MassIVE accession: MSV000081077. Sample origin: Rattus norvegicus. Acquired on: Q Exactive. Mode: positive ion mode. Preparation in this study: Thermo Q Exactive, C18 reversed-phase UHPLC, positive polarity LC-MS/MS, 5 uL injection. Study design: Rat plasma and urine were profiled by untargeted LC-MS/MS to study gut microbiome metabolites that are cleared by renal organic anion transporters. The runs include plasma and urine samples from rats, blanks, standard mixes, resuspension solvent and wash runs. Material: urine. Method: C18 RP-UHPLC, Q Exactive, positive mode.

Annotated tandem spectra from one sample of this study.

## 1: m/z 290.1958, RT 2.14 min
(60.0448,100)[C2H6NO+] (99.0441,30)[C5H7O2+] (290.1953,28)[precursor] (117.0545,15)[C5H9O3+] (176.0919,14)[C7H14NO4+] (139.1117,12)[C9H15O+] (61.0401,8) (158.0811,7)[C7H12NO3+] (140.0706,7)[C7H10NO2+] (71.0494,7)[C4H7O+] (237.1489,6)[C14H21O3+] (83.0606,5) (142.1223,5)[C8H16NO+] (272.1857,5)[C14H26NO4+] (81.0699,5)[C6H9+] (160.1332,5)[C8H18NO2+] (155.0697,4) (69.0703,4)
Annotation: Likely formula C14H27NO5 ([M+H]+, ion C14H28NO5+).

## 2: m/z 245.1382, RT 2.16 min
(121.1011,100)[C9H13+] (163.0025,65) (144.9919,30) (186.0185,27) (191.1063,27)[C12H15O2+] (227.1276,24)[C12H19O4+] (163.1116,23)[C11H15O+] (181.1222,17)[C11H17O2+] (209.1175,14)[C12H17O3+] (84.9599,11) (205.0246,10) (181.0133,10) (61.0400,9) (122.1045,9) (125.0595,7)[C7H9O2+] (204.1114,6) (149.0963,6)[C10H13O+] (119.0855,5)[C9H11+]
Annotation: Likely formula C12H20O5 ([M+H]+, ion C12H21O5+).

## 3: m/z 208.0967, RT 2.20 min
(120.0807,100)[C8H10N+ phenylalanine immonium] (166.0862,33)[C9H12NO2+] (84.9598,29) (162.0915,14)[C10H12NO+] (143.9970,10) (121.0841,10) (125.9860,10) (167.0125,5) (61.0401,4) (102.9701,4) (167.0898,3) (91.0541,1)
Annotation: Best structure, with high confidence: N-acetylphenylalanine, CC(=O)NC(Cc1ccccc1)C(=O)O (C11H13NO3, [M+H]+). Class: Carboxylic acids and derivatives.
Chance of each structure for C11H13NO3 [M+H]+: 0.92 N-acetylphenylalanine, CC(=O)NC(Cc1ccccc1)C(=O)O; 0.08 something else
